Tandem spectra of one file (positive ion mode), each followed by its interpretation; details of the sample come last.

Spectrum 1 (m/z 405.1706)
107.0861 2
119.0498 2
137.0240 10 = C7H5O3+
147.0449 23 = C9H7O2+
149.0243 100 = C8H5O3+
163.0397 3
167.0351 32 = C8H7O4+
227.0707 5 = C14H11O3+
229.0509 7 = C13H9O4+
267.1028 13 = C17H15O3+
269.0822 30 = C16H13O4+
285.1133 26 = C17H17O4+
307.0975 3
387.1604 7 = C25H23O4+ loss of H2O
405.1737 26 = C25H25O5+ (precursor)
The ion is C25H25O5+. Retention time: 3.4 min.

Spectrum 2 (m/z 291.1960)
67.0552 46 = C5H7+
69.0346 45 = C4H5O+
79.0552 46 = C6H7+
81.0708 76 = C6H9+
91.0551 43 = C7H7+
93.0707 56 = C7H9+
95.0862 41 = C7H11+
105.0706 37 = C8H9+
107.0864 41 = C8H11+
109.0654 32 = C7H9O+
109.1018 37 = C8H13+
119.0861 45 = C9H11+
121.0653 48 = C8H9O+
131.0860 61 = C10H11+
145.1017 36 = C11H13+
149.0966 47 = C10H13O+
273.1853 100 = C18H25O2+ loss of H2O
291.1956 85 = C18H27O3+ (precursor)
The ion is C18H27O3+. Retention time: 3.4 min.

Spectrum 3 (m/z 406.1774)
109.1019 8 = C8H13+
147.0448 5
149.0238 100 = C6H7F2S+
150.0266 7
167.0344 29 = C6H9F2OS+
177.0187 16 = C7H7F2OS+
269.0814 28
270.0869 7
286.1199 11 = C13H18F2N3S+
297.0764 24 = C13H13F2N3OS+•
406.1769 11 = C21H26F2N3OS+ (precursor)
Level 4: C21H25F2N3OS | [M+H]+. Retention time: 3.4 min.

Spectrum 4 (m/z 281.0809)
91.0550 5 = C7H7+
119.0498 24 = C8H7O+
133.0288 4
147.0445 100 = C9H7O2+
161.0238 42 = C9H5O3+
179.0344 3
187.0398 3
235.0759 2
263.0711 16 = C17H11O3+ loss of H2O
281.0815 78 = C17H13O4+ (precursor)
The ion is C17H13O4+. May be an in-source fragment. Retention time: 3.4 min.

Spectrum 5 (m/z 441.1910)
107.0498 24 = C7H7O+
120.0579 8 = C8H8O+•
137.0238 9 = C7H5O3+
147.0445 29 = C9H7O2+
149.0239 41 = C8H5O3+
163.0394 13 = C9H7O3+
167.0348 11 = C8H7O4+
176.0477 8 = C10H8O3+•
187.0402 10 = C11H7O3+
203.0710 8 = C12H11O3+
217.0871 12 = C13H13O3+
268.1103 9 = C17H16O3+•
269.0813 20 = C16H13O4+
281.0812 9 = C17H13O4+
283.0968 8 = C17H15O4+
296.1054 10 = C18H16O4+•
307.1007 11
441.1920 100 = C25H29O7+ (precursor)
Best ion formula, uncertain: C25H29O7+. Retention time: 3.4 min.

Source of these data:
Source: Baliospermum solanifolium
Acquired on: Q Exactive
Study design: A toy ecometabolomics dataset of leaf extracts from many tropical plant species, each species sampled once or twice. It was built for a workshop on synthesising plant metabolomics with biodiversity and ecology. There is no treatment contrast.
Preparation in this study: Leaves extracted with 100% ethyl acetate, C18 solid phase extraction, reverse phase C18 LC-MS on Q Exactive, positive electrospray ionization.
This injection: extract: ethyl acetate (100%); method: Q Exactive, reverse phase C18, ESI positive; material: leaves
Title: sdiv ecometabolomics toydataset
Keywords: ecometabolomics
MassIVE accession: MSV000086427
